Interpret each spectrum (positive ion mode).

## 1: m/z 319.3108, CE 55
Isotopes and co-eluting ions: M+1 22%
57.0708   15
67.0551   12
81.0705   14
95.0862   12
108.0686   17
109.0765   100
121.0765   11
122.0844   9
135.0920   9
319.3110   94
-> Ion formula C21H39N2+; adduct and structure open. Observed at 12.7 min.
Peak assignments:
- 57.0708: C4H9+
- 67.0551: C5H7+
- 81.0705: C6H9+
- 95.0862: C7H11+
- 108.0686: C6H8N2+•
- 109.0765: C6H9N2+
- 121.0765: C7H9N2+
- 135.0920: C8H11N2+
- 319.3110: precursor

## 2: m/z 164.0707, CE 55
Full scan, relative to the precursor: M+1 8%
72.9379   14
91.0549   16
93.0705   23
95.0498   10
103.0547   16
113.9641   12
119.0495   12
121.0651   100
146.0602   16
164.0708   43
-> Ion formula C9H10NO2+; adduct and structure open. Observed at 12.8 min.
Peak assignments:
- 91.0549: C7H7+
- 93.0705: C7H9+
- 95.0498: C6H7O+
- 103.0547: C8H7+
- 119.0495: C8H7O+
- 121.0651: C8H9O+
- 146.0602: C9H8NO+
- 164.0708: precursor

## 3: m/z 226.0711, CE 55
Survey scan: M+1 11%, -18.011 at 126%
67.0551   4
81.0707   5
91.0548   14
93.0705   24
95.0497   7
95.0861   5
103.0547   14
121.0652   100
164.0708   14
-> Best ion formula, uncertain: C10H12NO5+. Observed at 12.8 min.
Peak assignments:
- 67.0551: C5H7+
- 81.0707: C6H9+
- 91.0548: C7H7+
- 93.0705: C7H9+
- 95.0497: C6H7O+
- 95.0861: C7H11+
- 103.0547: C8H7+
- 121.0652: C8H9O+
- 164.0708: C9H10NO2+

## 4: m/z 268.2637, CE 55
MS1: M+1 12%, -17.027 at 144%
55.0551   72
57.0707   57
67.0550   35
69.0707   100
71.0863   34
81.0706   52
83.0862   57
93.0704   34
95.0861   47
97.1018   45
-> Ion formula C17H34NO+; adduct and structure open. Observed at 12.8 min.
Peak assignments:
- 55.0551: C4H7+
- 57.0707: C4H9+
- 67.0550: C5H7+
- 69.0707: C5H9+
- 71.0863: C5H11+
- 81.0706: C6H9+
- 83.0862: C6H11+
- 93.0704: C7H9+
- 95.0861: C7H11+
- 97.1018: C7H13+

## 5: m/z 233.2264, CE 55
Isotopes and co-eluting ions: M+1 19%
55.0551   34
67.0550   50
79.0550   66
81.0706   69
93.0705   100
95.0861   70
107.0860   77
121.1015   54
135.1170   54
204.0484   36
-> Ion formula C17H29+; adduct and structure open. Observed at 12.9 min.
Peak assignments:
- 55.0551: C4H7+
- 67.0550: C5H7+
- 79.0550: C6H7+
- 81.0706: C6H9+
- 93.0705: C7H9+
- 95.0861: C7H11+
- 107.0860: C8H11+
- 121.1015: C9H13+
- 135.1170: C10H15+

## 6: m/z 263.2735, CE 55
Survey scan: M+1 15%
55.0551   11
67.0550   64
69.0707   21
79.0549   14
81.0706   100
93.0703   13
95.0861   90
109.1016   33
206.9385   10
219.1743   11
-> Ion formula C19H35+; adduct and structure open. Observed at 12.9 min.
Peak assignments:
- 55.0551: C4H7+
- 67.0550: C5H7+
- 69.0707: C5H9+
- 79.0549: C6H7+
- 81.0706: C6H9+
- 93.0703: C7H9+
- 95.0861: C7H11+
- 109.1016: C8H13+

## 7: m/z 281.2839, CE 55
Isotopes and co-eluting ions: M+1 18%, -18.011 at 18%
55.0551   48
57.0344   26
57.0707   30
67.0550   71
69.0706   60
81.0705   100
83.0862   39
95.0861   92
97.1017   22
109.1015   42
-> Ion formula C19H37O+; adduct and structure open. Observed at 12.9 min.
Peak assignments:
- 55.0551: C4H7+
- 57.0344: C3H5O+
- 57.0707: C4H9+
- 67.0550: C5H7+
- 69.0706: C5H9+
- 81.0705: C6H9+
- 83.0862: C6H11+
- 95.0861: C7H11+
- 97.1017: C7H13+
- 109.1015: C8H13+

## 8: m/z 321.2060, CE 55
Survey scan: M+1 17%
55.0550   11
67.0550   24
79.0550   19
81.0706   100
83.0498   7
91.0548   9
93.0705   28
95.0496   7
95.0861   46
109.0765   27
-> Ion formula C19H29O4+; adduct and structure open. Observed at 12.9 min.
Peak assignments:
- 55.0550: C4H7+
- 67.0550: C5H7+
- 79.0550: C6H7+
- 81.0706: C6H9+
- 83.0498: C5H7O+
- 91.0548: C7H7+
- 93.0705: C7H9+
- 95.0496: C6H7O+
- 95.0861: C7H11+

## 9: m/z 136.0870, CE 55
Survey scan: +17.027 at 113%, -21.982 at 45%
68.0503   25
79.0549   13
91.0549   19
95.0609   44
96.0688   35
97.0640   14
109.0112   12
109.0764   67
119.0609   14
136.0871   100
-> Ion formula C7H10N3+; adduct and structure open. Observed at 12.9 min.
Peak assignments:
- 68.0503: C4H6N+
- 79.0549: C6H7+
- 95.0609: C5H7N2+
- 109.0764: C6H9N2+
- 119.0609: C7H7N2+
- 136.0871: precursor

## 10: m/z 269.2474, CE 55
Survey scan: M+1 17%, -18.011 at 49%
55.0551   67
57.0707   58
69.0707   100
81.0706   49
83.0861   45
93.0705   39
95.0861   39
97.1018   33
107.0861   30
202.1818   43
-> Ion formula C17H33O2+; adduct and structure open. Observed at 12.9 min.
Candidates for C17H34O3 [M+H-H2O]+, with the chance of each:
- 0.07 methyl 7-hydroxyhexadecanoate, CCCCCCCCCC(O)CCCCCC(=O)OC
- 0.07 methyl 10-hydroxyhexadecanoate, CCCCCCC(O)CCCCCCCCC(=O)OC
- 0.06 methyl 8-hydroxyhexadecanoate, CCCCCCCCC(O)CCCCCCC(=O)OC
- 0.05 methyl 6-hydroxyhexadecanoate, CCCCCCCCCCC(O)CCCCC(=O)OC
- 0.03 methyl 9-hydroxyhexadecanoate, CCCCCCCC(O)CCCCCCCC(=O)OC
- 0.72 none of these
Peak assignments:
- 55.0551: C4H7+
- 57.0707: C4H9+
- 69.0707: C5H9+
- 81.0706: C6H9+
- 83.0861: C6H11+
- 93.0705: C7H9+
- 95.0861: C7H11+
- 97.1018: C7H13+
- 107.0861: C8H11+

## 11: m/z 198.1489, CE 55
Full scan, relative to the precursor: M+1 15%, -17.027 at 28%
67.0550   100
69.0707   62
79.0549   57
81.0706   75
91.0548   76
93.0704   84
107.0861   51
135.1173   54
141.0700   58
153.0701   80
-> Ion formula C11H20NO2+; adduct and structure open. Observed at 13.0 min.
Peak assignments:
- 67.0550: C5H7+
- 69.0707: C5H9+
- 79.0549: C6H7+
- 81.0706: C6H9+
- 91.0548: C7H7+
- 93.0704: C7H9+
- 107.0861: C8H11+
- 135.1173: C10H15+

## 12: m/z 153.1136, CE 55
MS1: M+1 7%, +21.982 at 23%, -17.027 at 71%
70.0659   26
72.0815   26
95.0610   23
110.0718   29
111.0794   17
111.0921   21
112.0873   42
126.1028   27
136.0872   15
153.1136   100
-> Ion formula C7H13N4+; adduct and structure open. Observed at 13.0 min.
Peak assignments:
- 70.0659: C4H8N+
- 72.0815: C4H10N+
- 95.0610: C5H7N2+
- 110.0718: C5H8N3+
- 111.0921: C6H11N2+
- 112.0873: C5H10N3+
- 126.1028: C6H12N3+
- 136.0872: C7H10N3+
- 153.1136: precursor

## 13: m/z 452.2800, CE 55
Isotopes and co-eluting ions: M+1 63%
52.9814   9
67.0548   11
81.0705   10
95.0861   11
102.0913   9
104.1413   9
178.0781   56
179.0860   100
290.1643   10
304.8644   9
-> Ion formula C28H38NO4+; adduct and structure open. Class: Fluorenes. Observed at 13.0 min.
Peak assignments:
- 67.0548: C5H7+
- 81.0705: C6H9+
- 95.0861: C7H11+
- 102.0913: C5H12NO+
- 178.0781: C14H10+•
- 179.0860: C14H11+

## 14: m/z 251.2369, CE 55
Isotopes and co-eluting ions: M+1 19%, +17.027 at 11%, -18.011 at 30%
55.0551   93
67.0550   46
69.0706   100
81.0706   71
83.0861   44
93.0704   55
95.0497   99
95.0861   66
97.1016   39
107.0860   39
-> Ion formula C17H31O+; adduct and structure open. Observed at 13.1 min.
Peak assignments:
- 55.0551: C4H7+
- 67.0550: C5H7+
- 69.0706: C5H9+
- 81.0706: C6H9+
- 83.0861: C6H11+
- 93.0704: C7H9+
- 95.0497: C6H7O+
- 95.0861: C7H11+
- 97.1016: C7H13+
- 107.0860: C8H11+

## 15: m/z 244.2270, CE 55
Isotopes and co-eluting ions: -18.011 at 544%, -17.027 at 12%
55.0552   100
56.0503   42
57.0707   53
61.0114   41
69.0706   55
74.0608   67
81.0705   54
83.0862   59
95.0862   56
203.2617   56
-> Ion formula C14H30NO2+; adduct and structure open. Observed at 13.1 min.
Peak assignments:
- 55.0552: C4H7+
- 57.0707: C4H9+
- 69.0706: C5H9+
- 81.0705: C6H9+
- 83.0862: C6H11+
- 95.0862: C7H11+

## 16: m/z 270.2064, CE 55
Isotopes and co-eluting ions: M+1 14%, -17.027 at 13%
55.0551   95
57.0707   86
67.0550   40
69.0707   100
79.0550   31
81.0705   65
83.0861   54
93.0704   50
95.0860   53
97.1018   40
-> Ion formula C15H28NO3+; adduct and structure open. Observed at 13.1 min.
Peak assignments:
- 55.0551: C4H7+
- 57.0707: C4H9+
- 67.0550: C5H7+
- 69.0707: C5H9+
- 79.0550: C6H7+
- 81.0705: C6H9+
- 83.0861: C6H11+
- 93.0704: C7H9+
- 95.0860: C7H11+
- 97.1018: C7H13+

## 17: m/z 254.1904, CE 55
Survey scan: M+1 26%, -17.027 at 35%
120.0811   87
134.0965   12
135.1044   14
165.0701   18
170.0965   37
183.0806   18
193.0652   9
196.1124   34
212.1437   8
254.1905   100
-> Ion formula C18H24N+; adduct and structure open. Observed at 13.1 min.
Peak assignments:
- 120.0811: C8H10N+
- 134.0965: C9H12N+
- 135.1044: C9H13N+•
- 170.0965: C12H12N+
- 196.1124: C14H14N+
- 212.1437: C15H18N+
- 254.1905: precursor

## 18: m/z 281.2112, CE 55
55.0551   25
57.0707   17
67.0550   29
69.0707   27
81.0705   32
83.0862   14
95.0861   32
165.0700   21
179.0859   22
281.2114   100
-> C17H29O3+; most likely C17H28O3 as [M+H]+. No structure assigned. Observed at 13.1 min.
Candidates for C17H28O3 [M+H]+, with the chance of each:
- 0.24 4-hydroxy-3-methyl-6-undecylpyran-2-one, CCCCCCCCCCCc1cc(O)c(C)c(=O)o1
- 0.09 CCCCCCCCCCCc1oc(=O)cc(O)c1C (in silico)
- 0.67 none of these
Peak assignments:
- 55.0551: C4H7+
- 57.0707: C4H9+
- 67.0550: C5H7+
- 69.0707: C5H9+
- 81.0705: C6H9+
- 83.0862: C6H11+
- 95.0861: C7H11+
- 281.2114: precursor

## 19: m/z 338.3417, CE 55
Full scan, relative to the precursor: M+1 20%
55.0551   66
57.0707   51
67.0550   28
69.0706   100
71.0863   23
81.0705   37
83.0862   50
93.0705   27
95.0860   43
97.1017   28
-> Ion formula C22H44NO+; adduct and structure open. Observed at 13.1 min.
Peak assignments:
- 55.0551: C4H7+
- 57.0707: C4H9+
- 67.0550: C5H7+
- 69.0706: C5H9+
- 71.0863: C5H11+
- 81.0705: C6H9+
- 83.0862: C6H11+
- 93.0705: C7H9+
- 95.0860: C7H11+
- 97.1017: C7H13+

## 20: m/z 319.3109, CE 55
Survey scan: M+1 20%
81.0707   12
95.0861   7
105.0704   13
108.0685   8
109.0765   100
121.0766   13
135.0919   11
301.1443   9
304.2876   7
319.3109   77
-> Ion formula C21H39N2+; adduct and structure open. Observed at 13.2 min.
Peak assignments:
- 81.0707: C6H9+
- 95.0861: C7H11+
- 105.0704: C8H9+
- 109.0765: C6H9N2+
- 121.0766: C7H9N2+
- 135.0919: C8H11N2+
- 319.3109: precursor

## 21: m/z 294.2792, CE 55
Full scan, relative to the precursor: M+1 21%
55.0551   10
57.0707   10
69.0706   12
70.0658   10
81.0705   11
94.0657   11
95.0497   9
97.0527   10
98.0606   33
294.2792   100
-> C19H36NO+; most likely C19H35NO as [M+H]+. No structure assigned. Observed at 13.2 min.
Peak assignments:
- 55.0551: C4H7+
- 57.0707: C4H9+
- 69.0706: C5H9+
- 70.0658: C4H8N+
- 81.0705: C6H9+
- 94.0657: C6H8N+
- 95.0497: C6H7O+
- 98.0606: C5H8NO+
- 294.2792: precursor

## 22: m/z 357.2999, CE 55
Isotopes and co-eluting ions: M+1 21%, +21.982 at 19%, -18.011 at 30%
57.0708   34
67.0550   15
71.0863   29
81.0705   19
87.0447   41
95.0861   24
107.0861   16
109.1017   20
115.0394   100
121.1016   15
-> C21H41O4+; most likely C21H40O4 as [M+H]+. No structure assigned. Observed at 13.2 min.
Peak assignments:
- 57.0708: C4H9+
- 67.0550: C5H7+
- 71.0863: C5H11+
- 81.0705: C6H9+
- 87.0447: C4H7O2+
- 95.0861: C7H11+
- 107.0861: C8H11+
- 109.1017: C8H13+
- 115.0394: C5H7O3+
- 121.1016: C9H13+

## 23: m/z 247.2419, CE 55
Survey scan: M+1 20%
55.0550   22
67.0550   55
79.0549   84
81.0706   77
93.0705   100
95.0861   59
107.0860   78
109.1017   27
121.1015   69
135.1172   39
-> Ion formula C18H31+; adduct and structure open. Observed at 13.3 min.
Peak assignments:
- 55.0550: C4H7+
- 67.0550: C5H7+
- 79.0549: C6H7+
- 81.0706: C6H9+
- 93.0705: C7H9+
- 95.0861: C7H11+
- 107.0860: C8H11+
- 109.1017: C8H13+
- 121.1015: C9H13+
- 135.1172: C10H15+

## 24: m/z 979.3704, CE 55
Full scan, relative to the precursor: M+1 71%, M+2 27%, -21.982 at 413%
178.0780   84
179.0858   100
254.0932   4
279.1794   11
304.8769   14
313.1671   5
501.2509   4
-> Unknown. Observed at 13.3 min.

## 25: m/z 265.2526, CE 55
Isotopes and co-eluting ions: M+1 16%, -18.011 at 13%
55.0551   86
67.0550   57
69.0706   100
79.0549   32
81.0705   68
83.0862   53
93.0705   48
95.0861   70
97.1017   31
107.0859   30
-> Lipid FA 18:1 (C18H34O2, [M+H-H2O]+), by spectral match. Observed at 13.3 min.
Peak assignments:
- 55.0551: C4H7+
- 67.0550: C5H7+
- 69.0706: C5H9+
- 79.0549: C6H7+
- 81.0705: C6H9+
- 83.0862: C6H11+
- 93.0705: C7H9+
- 95.0861: C7H11+
- 97.1017: C7H13+
- 107.0859: C8H11+

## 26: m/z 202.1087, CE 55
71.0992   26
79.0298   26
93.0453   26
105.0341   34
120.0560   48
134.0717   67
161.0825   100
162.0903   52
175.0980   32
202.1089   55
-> Ion formula C10H12N5+; adduct and structure open. Observed at 13.4 min.
Peak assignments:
- 79.0298: C4H3N2+
- 93.0453: C5H5N2+
- 120.0560: C6H6N3+
- 134.0717: C7H8N3+
- 161.0825: C8H9N4+
- 162.0903: C8H10N4+•
- 175.0980: C9H11N4+
- 202.1089: precursor

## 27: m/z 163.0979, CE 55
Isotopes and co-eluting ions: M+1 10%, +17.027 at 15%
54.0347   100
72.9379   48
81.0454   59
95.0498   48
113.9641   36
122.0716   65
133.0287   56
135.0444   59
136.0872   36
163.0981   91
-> Ion formula C8H11N4+; adduct and structure open. Observed at 13.4 min.
Peak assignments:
- 54.0347: C3H4N+
- 81.0454: C4H5N2+
- 122.0716: C6H8N3+
- 136.0872: C7H10N3+
- 163.0981: precursor

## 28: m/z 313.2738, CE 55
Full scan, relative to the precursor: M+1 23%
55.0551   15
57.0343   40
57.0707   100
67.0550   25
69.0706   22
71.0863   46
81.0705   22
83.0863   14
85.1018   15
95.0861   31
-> Ion formula C19H37O3+; adduct and structure open. Class: Glycerolipids. Observed at 13.4 min.
Peak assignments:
- 55.0551: C4H7+
- 57.0343: C3H5O+
- 57.0707: C4H9+
- 67.0550: C5H7+
- 69.0706: C5H9+
- 71.0863: C5H11+
- 81.0705: C6H9+
- 83.0863: C6H11+
- 85.1018: C6H13+
- 95.0861: C7H11+

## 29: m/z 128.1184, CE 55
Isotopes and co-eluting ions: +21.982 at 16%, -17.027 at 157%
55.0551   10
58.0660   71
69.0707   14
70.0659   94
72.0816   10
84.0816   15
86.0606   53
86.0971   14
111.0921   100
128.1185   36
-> Ion formula C6H14N3+; adduct and structure open. Observed at 13.5 min.
Candidates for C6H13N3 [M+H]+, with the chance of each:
- 0.05 3-(3-aminopropylamino)propanenitrile, N#CCCNCCCN
- 0.05 (2-methyl-1,4,5,6-tetrahydropyrimidin-6-yl)methanamine, CC1=NCCC(CN)N1
- 0.90 none of these
Peak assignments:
- 55.0551: C4H7+
- 58.0660: C3H8N+
- 69.0707: C5H9+
- 70.0659: C4H8N+
- 72.0816: C4H10N+
- 84.0816: C5H10N+
- 86.0971: C5H12N+
- 111.0921: C6H11N2+
- 128.1185: precursor

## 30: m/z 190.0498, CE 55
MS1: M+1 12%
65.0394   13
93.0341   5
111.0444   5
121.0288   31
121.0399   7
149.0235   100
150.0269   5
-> Ion formula C10H8NO3+; adduct and structure open. Observed at 13.5 min.
Peak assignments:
- 65.0394: C5H5+
- 93.0341: C6H5O+
- 121.0288: C7H5O2+
- 149.0235: C8H5O3+

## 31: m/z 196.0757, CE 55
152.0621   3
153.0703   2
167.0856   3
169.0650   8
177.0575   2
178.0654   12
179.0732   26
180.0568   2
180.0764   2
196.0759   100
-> C13H10NO+; most likely C13H9NO as [M+H]+. No structure assigned. Observed at 13.6 min.
Candidates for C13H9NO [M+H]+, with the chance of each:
- 0.49 N-fluoren-9-ylidenehydroxylamine, ON=C1c2ccccc2-c2ccccc21
- 0.03 5-oxidophenanthridin-5-ium, [O-][n+]1cc2ccccc2c2ccccc21
- 0.48 none of these
Peak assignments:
- 152.0621: C12H8+•
- 153.0703: C12H9+
- 169.0650: C12H9O+
- 178.0654: C13H8N+
- 179.0732: C13H9N+•
- 196.0759: precursor

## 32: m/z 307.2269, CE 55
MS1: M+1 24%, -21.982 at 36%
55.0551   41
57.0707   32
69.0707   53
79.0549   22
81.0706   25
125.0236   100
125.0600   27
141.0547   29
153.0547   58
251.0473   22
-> Ion formula C19H31O3+; adduct and structure open. Observed at 13.6 min.
Peak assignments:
- 55.0551: C4H7+
- 57.0707: C4H9+
- 69.0707: C5H9+
- 79.0549: C6H7+
- 81.0706: C6H9+
- 125.0236: C6H5O3+
- 125.0600: C7H9O2+
- 141.0547: C7H9O3+
- 153.0547: C8H9O3+

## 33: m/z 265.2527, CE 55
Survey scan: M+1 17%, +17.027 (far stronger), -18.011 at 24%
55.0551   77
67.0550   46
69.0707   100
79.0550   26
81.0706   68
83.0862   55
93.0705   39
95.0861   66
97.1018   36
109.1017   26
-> Ion formula C18H33O+; adduct and structure open. Observed at 13.7 min.
Peak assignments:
- 55.0551: C4H7+
- 67.0550: C5H7+
- 69.0707: C5H9+
- 79.0550: C6H7+
- 81.0706: C6H9+
- 83.0862: C6H11+
- 93.0705: C7H9+
- 95.0861: C7H11+
- 97.1018: C7H13+
- 109.1017: C8H13+

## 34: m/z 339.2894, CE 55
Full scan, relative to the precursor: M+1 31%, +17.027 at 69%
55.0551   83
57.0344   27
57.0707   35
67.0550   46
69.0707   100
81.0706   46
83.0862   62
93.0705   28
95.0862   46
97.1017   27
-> Ion formula C21H39O3+; adduct and structure open. Class: Glycerolipids. Observed at 13.7 min.
Peak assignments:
- 55.0551: C4H7+
- 57.0344: C3H5O+
- 57.0707: C4H9+
- 67.0550: C5H7+
- 69.0707: C5H9+
- 81.0706: C6H9+
- 83.0862: C6H11+
- 93.0705: C7H9+
- 95.0862: C7H11+
- 97.1017: C7H13+

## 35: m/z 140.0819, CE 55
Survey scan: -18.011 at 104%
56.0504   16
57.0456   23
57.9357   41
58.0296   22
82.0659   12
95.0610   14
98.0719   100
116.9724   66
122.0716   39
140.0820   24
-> C6H10N3O+; most likely C6H9N3O as [M+H]+. No structure assigned. Observed at 13.7 min.
Peak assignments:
- 56.0504: C3H6N+
- 57.0456: C2H5N2+
- 58.0296: C2H4NO+
- 82.0659: C5H8N+
- 95.0610: C5H7N2+
- 98.0719: C4H8N3+
- 122.0716: C6H8N3+
- 140.0820: precursor

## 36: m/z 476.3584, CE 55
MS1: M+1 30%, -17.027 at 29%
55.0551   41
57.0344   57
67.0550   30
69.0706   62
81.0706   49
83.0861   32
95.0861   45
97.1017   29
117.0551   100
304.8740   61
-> C25H50NO7+; most likely C25H46O7 as [M+NH4]+. No structure assigned. Observed at 13.7 min.
Peak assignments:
- 55.0551: C4H7+
- 57.0344: C3H5O+
- 67.0550: C5H7+
- 69.0706: C5H9+
- 81.0706: C6H9+
- 83.0861: C6H11+
- 95.0861: C7H11+
- 97.1017: C7H13+
- 117.0551: C5H9O3+

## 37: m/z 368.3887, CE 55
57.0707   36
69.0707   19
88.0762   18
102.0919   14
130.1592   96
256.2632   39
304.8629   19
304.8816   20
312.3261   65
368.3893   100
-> C24H50NO+; most likely C24H49NO as [M+H]+. No structure assigned. Observed at 13.7 min.
Candidates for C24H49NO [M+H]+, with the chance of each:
- 0.50 N,N-dibutylhexadecanamide, CCCCCCCCCCCCCCCC(=O)N(CCCC)CCCC
- 0.50 none of these
Peak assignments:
- 57.0707: C4H9+
- 69.0707: C5H9+
- 88.0762: C4H10NO+
- 102.0919: C5H12NO+
- 130.1592: C8H20N+
- 368.3893: precursor

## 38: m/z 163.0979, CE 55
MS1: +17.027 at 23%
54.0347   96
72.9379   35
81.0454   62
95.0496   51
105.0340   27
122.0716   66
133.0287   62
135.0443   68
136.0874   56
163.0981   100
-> Ion formula C8H11N4+; adduct and structure open. Observed at 13.8 min.
Peak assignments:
- 54.0347: C3H4N+
- 81.0454: C4H5N2+
- 122.0716: C6H8N3+
- 136.0874: C7H10N3+
- 163.0981: precursor

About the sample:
Source: Bacteroides fragilis
MS platform: Thermo Q-Exactive HF
Run details: method: Fmoc-derivatization-LC-HRMS; strain: ATCC 25285; time: 24 h; material: microbial cells; treatment: 13C-labelled inulin tracer; sample source: Bacteroides fragilis cells
Dataset: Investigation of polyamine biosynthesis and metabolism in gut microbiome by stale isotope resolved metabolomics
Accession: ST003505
